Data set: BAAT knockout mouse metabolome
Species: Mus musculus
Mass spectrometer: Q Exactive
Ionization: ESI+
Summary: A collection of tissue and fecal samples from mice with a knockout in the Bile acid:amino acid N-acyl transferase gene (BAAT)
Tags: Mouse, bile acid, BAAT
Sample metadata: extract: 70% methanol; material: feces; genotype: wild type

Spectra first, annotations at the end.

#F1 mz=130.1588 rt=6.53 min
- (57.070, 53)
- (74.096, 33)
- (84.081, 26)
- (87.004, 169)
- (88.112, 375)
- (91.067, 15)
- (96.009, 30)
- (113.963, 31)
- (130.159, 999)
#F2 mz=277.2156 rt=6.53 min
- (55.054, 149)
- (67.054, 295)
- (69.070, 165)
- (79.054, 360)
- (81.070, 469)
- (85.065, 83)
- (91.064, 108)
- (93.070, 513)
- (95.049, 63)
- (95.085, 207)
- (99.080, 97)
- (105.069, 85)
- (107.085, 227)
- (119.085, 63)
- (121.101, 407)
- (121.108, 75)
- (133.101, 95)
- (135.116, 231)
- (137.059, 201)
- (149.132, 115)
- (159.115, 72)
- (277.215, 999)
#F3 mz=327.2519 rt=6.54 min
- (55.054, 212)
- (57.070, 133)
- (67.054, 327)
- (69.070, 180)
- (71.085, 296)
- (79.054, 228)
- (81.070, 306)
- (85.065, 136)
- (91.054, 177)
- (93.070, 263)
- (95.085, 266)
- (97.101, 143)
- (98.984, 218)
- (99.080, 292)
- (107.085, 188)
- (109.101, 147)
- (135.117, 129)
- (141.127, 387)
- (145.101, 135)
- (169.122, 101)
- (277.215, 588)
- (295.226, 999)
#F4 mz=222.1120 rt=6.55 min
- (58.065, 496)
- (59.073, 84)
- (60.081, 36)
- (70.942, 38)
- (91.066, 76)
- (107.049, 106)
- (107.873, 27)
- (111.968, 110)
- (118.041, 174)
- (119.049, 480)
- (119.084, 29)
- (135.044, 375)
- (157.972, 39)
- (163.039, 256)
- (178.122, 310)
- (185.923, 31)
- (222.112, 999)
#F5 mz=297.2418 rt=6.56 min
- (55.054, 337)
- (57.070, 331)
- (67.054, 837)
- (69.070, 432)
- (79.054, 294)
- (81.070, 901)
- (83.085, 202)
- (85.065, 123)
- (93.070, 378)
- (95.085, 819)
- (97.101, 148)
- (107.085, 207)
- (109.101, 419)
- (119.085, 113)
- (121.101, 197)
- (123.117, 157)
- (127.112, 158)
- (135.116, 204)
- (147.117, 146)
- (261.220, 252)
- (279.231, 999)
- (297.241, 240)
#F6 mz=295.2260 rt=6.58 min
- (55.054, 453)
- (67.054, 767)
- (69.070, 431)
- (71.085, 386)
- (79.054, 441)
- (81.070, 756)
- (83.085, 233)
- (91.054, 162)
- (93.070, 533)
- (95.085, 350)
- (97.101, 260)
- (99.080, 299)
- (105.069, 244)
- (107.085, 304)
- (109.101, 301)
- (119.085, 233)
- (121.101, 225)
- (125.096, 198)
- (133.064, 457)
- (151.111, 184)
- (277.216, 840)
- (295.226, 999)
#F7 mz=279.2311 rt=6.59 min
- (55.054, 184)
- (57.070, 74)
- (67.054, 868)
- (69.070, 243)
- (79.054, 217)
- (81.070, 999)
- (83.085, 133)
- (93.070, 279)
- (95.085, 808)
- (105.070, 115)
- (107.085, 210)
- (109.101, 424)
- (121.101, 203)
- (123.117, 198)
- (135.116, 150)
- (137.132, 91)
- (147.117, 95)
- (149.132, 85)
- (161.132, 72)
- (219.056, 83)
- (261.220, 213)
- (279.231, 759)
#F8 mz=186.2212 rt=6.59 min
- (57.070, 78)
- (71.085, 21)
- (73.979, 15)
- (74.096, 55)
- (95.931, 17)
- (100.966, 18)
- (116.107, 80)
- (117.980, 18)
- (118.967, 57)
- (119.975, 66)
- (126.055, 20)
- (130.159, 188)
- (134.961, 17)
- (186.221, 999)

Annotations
F1 (130.1588): The ion is C8H20N+. Possibly formed in the source.
Fragment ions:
m/z 130.159 C8H20N+ (precursor)
m/z 88.112 C5H14N+
m/z 74.096 C4H12N+
m/z 57.070 C4H9+
F2 (277.2156): The ion is C18H29O2+.
Fragment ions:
m/z 277.215 C18H29O2+ (precursor)
m/z 149.132 C11H17+
m/z 137.059 C8H9O2+
m/z 135.116 C10H15+
m/z 133.101 C10H13+
m/z 121.101 C9H13+
m/z 119.085 C9H11+
m/z 107.085 C8H11+
m/z 105.069 C8H9+
m/z 99.080 C6H11O+
m/z 95.085 C7H11+
m/z 95.049 C6H7O+
m/z 93.070 C7H9+
m/z 85.065 C5H9O+
m/z 81.070 C6H9+
m/z 79.054 C6H7+
m/z 69.070 C5H9+
m/z 67.054 C5H7+
m/z 55.054 C4H7+
F3 (327.2519): C19H35O4+; most likely C19H34O4 as [M+H]+. No structure assigned.
Fragment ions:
m/z 295.226 C18H31O3+
m/z 277.215 C18H29O2+
m/z 169.122 C10H17O2+
m/z 145.101 C11H13+
m/z 141.127 C9H17O+
m/z 135.117 C10H15+
m/z 109.101 C8H13+
m/z 107.085 C8H11+
m/z 99.080 C6H11O+
m/z 97.101 C7H13+
m/z 95.085 C7H11+
m/z 93.070 C7H9+
m/z 91.054 C7H7+
m/z 85.065 C5H9O+
m/z 81.070 C6H9+
m/z 79.054 C6H7+
m/z 71.085 C5H11+
m/z 69.070 C5H9+
m/z 67.054 C5H7+
m/z 57.070 C4H9+
m/z 55.054 C4H7+
Ranked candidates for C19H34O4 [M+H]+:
CCCCCC(=O)CCCC(=O)CCCCCCCC(=O)OC (in silico), p=12%
other, p=88%
F4 (222.1120): The ion is C12H16NO3+.
Fragment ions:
m/z 222.112 C12H16NO3+ (precursor)
m/z 178.122 C11H16NO+
m/z 163.039 C9H7O3+
m/z 135.044 C8H7O2+
m/z 119.084 C9H11+
m/z 119.049 C8H7O+
m/z 118.041 C8H6O+•
m/z 107.049 C7H7O+
m/z 60.081 C3H10N+
m/z 58.065 C3H8N+
F5 (297.2418): The ion is C18H33O3+.
Fragment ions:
m/z 297.241 C18H33O3+ (precursor)
m/z 279.231 C18H31O2+
m/z 261.220 C18H29O+
m/z 147.117 C11H15+
m/z 135.116 C10H15+
m/z 127.112 C8H15O+
m/z 123.117 C9H15+
m/z 121.101 C9H13+
m/z 119.085 C9H11+
m/z 109.101 C8H13+
m/z 107.085 C8H11+
m/z 97.101 C7H13+
m/z 95.085 C7H11+
m/z 93.070 C7H9+
m/z 85.065 C5H9O+
m/z 83.085 C6H11+
m/z 81.070 C6H9+
m/z 79.054 C6H7+
m/z 69.070 C5H9+
m/z 67.054 C5H7+
m/z 57.070 C4H9+
m/z 55.054 C4H7+
F6 (295.2260): The ion is C18H31O3+.
Fragment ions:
m/z 295.226 C18H31O3+ (precursor)
m/z 277.216 C18H29O2+
m/z 151.111 C10H15O+
m/z 133.064 C9H9O+
m/z 125.096 C8H13O+
m/z 121.101 C9H13+
m/z 119.085 C9H11+
m/z 109.101 C8H13+
m/z 107.085 C8H11+
m/z 105.069 C8H9+
m/z 99.080 C6H11O+
m/z 97.101 C7H13+
m/z 95.085 C7H11+
m/z 93.070 C7H9+
m/z 91.054 C7H7+
m/z 83.085 C6H11+
m/z 81.070 C6H9+
m/z 79.054 C6H7+
m/z 71.085 C5H11+
m/z 69.070 C5H9+
m/z 67.054 C5H7+
m/z 55.054 C4H7+
F7 (279.2311): The ion is C18H31O2+.
Fragment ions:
m/z 279.231 C18H31O2+ (precursor)
m/z 261.220 C18H29O+
m/z 161.132 C12H17+
m/z 149.132 C11H17+
m/z 147.117 C11H15+
m/z 137.132 C10H17+
m/z 135.116 C10H15+
m/z 123.117 C9H15+
m/z 121.101 C9H13+
m/z 109.101 C8H13+
m/z 107.085 C8H11+
m/z 105.070 C8H9+
m/z 95.085 C7H11+
m/z 93.070 C7H9+
m/z 83.085 C6H11+
m/z 81.070 C6H9+
m/z 79.054 C6H7+
m/z 69.070 C5H9+
m/z 67.054 C5H7+
m/z 57.070 C4H9+
m/z 55.054 C4H7+
F8 (186.2212): The ion is C12H28N+. Class: Organonitrogen compounds.
Fragment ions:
m/z 186.221 C12H28N+ (precursor)
m/z 130.159 C8H20N+
m/z 74.096 C4H12N+
m/z 71.085 C5H11+
m/z 57.070 C4H9+
